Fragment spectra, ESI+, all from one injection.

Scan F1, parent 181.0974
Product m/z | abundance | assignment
108.0647 | 48 | 
110.0853 | 50 | 
111.0910 | 77 | C6H11N2+ (C3H2O2 lost)
121.0400 | 83 | C6H5N2O+ (C3H8O lost)
121.0746 | 107 | 
121.9531 | 70 | 
122.9502 | 327 | 
125.0710 | 999 | C6H9N2O+ (C3H4O lost)
129.0692 | 80 | 
135.0908 | 227 | C8H11N2+ (CH2O2 lost)
136.1103 | 72 | 
148.0629 | 83 | 
151.0845 | 73 | 
181.0956 | 46 | C9H13N2O2+ precursor
Identity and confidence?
The ion is C9H13N2O2+. Elutes at 198 s.

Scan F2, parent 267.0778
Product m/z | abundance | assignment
103.0538 | 186 | C8H7+
108.0525 | 460 | 
113.0702 | 155 | C5H9N2O+
114.0741 | 168 | 
114.9787 | 149 | 
117.0559 | 163 | 
120.0810 | 999 | C8H10N+
132.9729 | 161 | 
136.0627 | 557 | C7H8N2O+•
148.9935 | 144 | 
175.0189 | 164 | C8H8NaOS+ (C2H8N2O2 lost)
189.9762 | 146 | 
207.8765 | 175 | 
220.0940 | 156 | C10H15NNaO3+ (HNS lost)
Annotation?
Ion C10H16N2NaO3S+, likely [M+Na]+ of C10H16N2O3S; structure open. Another ion of the same compound would help confirm this. Elutes at 203 s.

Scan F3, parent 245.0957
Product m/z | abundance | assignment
103.0540 | 125 | C8H7+
111.0546 | 21 | 
120.0807 | 225 | C8H10N+
125.0705 | 999 | C6H9N2O+
126.0762 | 36 | 
131.0489 | 26 | 
137.0704 | 46 | C7H9N2O+
153.0652 | 29 | 
153.1024 | 92 | C8H13N2O+ (C2H4O2S lost)
154.0738 | 135 | C7H10N2O2+•
181.0966 | 318 | C9H13N2O2+ (CH4OS lost)
Which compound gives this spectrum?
Ion C10H17N2O3S+, likely [M+H]+ of C10H16N2O3S; structure open. Elutes at 205 s.
Chance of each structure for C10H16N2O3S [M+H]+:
0.27 Cyclo(L-Pro-OMet), C[S+]([O-])CCC1NC(=O)C2CCCN2C1=O
0.73 something else

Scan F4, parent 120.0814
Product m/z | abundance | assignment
101.0390 | 91 | 
102.0464 | 576 | C8H6+•
103.0543 | 999 | C8H7+ (NH3 lost)
104.0494 | 145 | 
105.0571 | 30 | 
116.0486 | 23 | 
117.0575 | 180 | 
118.0652 | 359 | 
Annotation?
The ion is C8H10N+. Elutes at 217 s.

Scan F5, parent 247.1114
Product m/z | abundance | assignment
101.0717 | 620 | C4H9N2O+
107.0493 | 122 | C7H7O+
108.0814 | 390 | C7H10N+
110.0602 | 363 | C6H8NO+
110.0964 | 501 | C7H12N+
120.0813 | 146 | C8H10N+
122.9969 | 130 | 
125.0704 | 135 | C6H9N2O+
127.0500 | 220 | C5H7N2O2+
127.0866 | 999 | C6H11N2O+
138.0914 | 516 | C8H12NO+
139.0863 | 93 | C7H11N2O+
155.1163 | 528 | 
183.1112 | 236 | 
Identity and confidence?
Ion C10H19N2O3S+, likely [M+H]+ of C10H18N2O3S; structure open. Class: Carboxylic acids and derivatives. Elutes at 243 s.

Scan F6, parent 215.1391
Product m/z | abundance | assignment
110.0484 | 88 | 
110.0839 | 251 | 
111.0557 | 999 | C5H7N2O+
112.9212 | 80 | 
113.0705 | 211 | C5H9N2O+
113.1069 | 105 | C6H13N2+
114.0423 | 185 | 
114.0923 | 137 | C6H12NO+
114.1283 | 125 | C7H16N+
124.1112 | 91 | C8H14N+ (C2H5NO3 lost)
126.0791 | 413 | 
126.1286 | 104 | C8H16N+ (C2H3NO3 lost)
128.0157 | 94 | 
141.1010 | 79 | 
What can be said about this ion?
Ion C10H19N2O3+, likely [M+H]+ of C10H18N2O3; structure open. Elutes at 252 s.

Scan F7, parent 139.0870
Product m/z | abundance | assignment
105.0451 | 30 | 
107.0607 | 999 | C6H7N2+ (CH4O lost)
108.0687 | 491 | C6H8N2+•
109.0764 | 187 | C6H9N2+ (CH2O lost)
120.0680 | 27 | 
121.0755 | 145 | C7H9N2+ (H2O lost)
Which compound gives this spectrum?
The ion is C7H11N2O+. Elutes at 260 s.

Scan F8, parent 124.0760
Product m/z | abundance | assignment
106.0651 | 405 | C7H8N+ (H2O lost)
107.0724 | 135 | C7H9N+•
108.0418 | 254 | 
109.0519 | 999 | C6H7NO+•
110.1470 | 77 | 
122.0603 | 129 | 
124.0751 | 82 | C7H10NO+ precursor
Identity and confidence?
Ion C7H10NO+, likely [M+H]+ of C7H9NO; structure open. Elutes at 279 s.
Chance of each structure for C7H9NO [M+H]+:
0.13 4-(Methylamino)phenol, CNc1ccc(O)cc1
0.05 2-(methylamino)phenol, CNc1ccccc1O
0.82 something else

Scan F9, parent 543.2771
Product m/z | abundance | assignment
115.0866 | 23 | 
133.0605 | 138 | C4H9N2O3+
169.0966 | 61 | C8H13N2O2+
169.1332 | 999 | C9H17N2O+
170.1373 | 74 | 
185.0928 | 128 | C8H13N2O3+
187.1069 | 76 | C8H15N2O3+
196.0607 | 53 | C9H10NO4+
197.1290 | 134 | C10H17N2O2+
213.0876 | 104 | 
215.1022 | 138 | C9H15N2O4+
232.1285 | 96 | C9H18N3O4+
312.1546 | 53 | C14H22N3O5+
329.1815 | 43 | 
What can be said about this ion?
Ion C23H39N6O9+, likely [M+H]+ of C23H38N6O9; structure open. Class: Polypeptides. Elutes at 296 s.
Chance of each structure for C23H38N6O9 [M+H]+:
0.10 CC(C)C(N)C(=O)NC(CC(=O)O)C(=O)N1CCCC1C(=O)NC(C(=O)NC(CC(N)=O)C(=O)O)C(C)C (in silico)
0.90 something else

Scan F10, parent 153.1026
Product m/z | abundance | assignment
104.0490 | 26 | 
105.0447 | 42 | C6H5N2+ (C2H8O lost)
105.9602 | 31 | 
106.0639 | 36 | 
107.0608 | 350 | C6H7N2+ (C2H6O lost)
108.0691 | 148 | C6H8N2+•
109.0766 | 139 | C6H9N2+ (C2H4O lost)
119.0605 | 44 | C7H7N2+ (CH6O lost)
120.0687 | 37 | 
121.0760 | 999 | C7H9N2+ (CH4O lost)
122.0840 | 336 | C7H10N2+•
123.0921 | 85 | C7H11N2+ (CH2O lost)
133.0761 | 98 | 
135.0916 | 101 | C8H11N2+ (H2O lost)
Which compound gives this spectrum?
The ion is C8H13N2O+. Elutes at 310 s.

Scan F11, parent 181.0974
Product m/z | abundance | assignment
103.0539 | 98 | C8H7+ (CH6N2O2 lost)
107.0595 | 73 | C6H7N2+ (C3H6O2 lost)
108.0674 | 144 | C6H8N2+•
108.0798 | 78 | C7H10N+ (C2H3NO2 lost)
109.0757 | 49 | C6H9N2+ (C3H4O2 lost)
118.0533 | 98 | 
119.0596 | 178 | C7H7N2+ (C2H6O2 lost)
121.0758 | 999 | C7H9N2+ (C2H4O2 lost)
122.0844 | 105 | C7H10N2+•
122.9499 | 143 | 
123.0892 | 77 | 
125.0707 | 75 | C6H9N2O+ (C3H4O lost)
132.0691 | 65 | 
133.0764 | 551 | C8H9N2+ (CH4O2 lost)
What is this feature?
The ion is C9H13N2O2+. Elutes at 314 s.

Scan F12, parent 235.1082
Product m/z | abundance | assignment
103.0543 | 655 | C8H7+
105.0701 | 104 | C8H9+
113.0348 | 77 | C4H5N2O2+
114.0426 | 97 | 
115.0540 | 50 | C9H7+
117.0699 | 32 | 
118.0655 | 21 | 
119.0731 | 28 | 
120.0811 | 999 | C8H10N+
121.0835 | 27 | 
144.0807 | 33 | 
Best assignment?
Ion C12H15N2O3+, likely [M+H]+ of C12H14N2O3; structure open. Class: Carboxylic acids and derivatives. Elutes at 331 s.
Chance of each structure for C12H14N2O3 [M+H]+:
0.41 CYCLO(-PHE-SER), O=C1NC(Cc2ccccc2)C(=O)NC1CO
0.06 6-benzyl-3-hydroxy-3-methylpiperazine-2,5-dione, CC1(O)NC(=O)C(Cc2ccccc2)NC1=O
0.03 NC(CO)C1=NC(Cc2ccccc2)C(=O)O1 (in silico)
0.50 something else

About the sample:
Source given for the study: Environmental
Mass spectrometer: Agilent 6545 LC/Q-TOF
Sample: medium: GAM medium; treatment: Betamethasone
Study: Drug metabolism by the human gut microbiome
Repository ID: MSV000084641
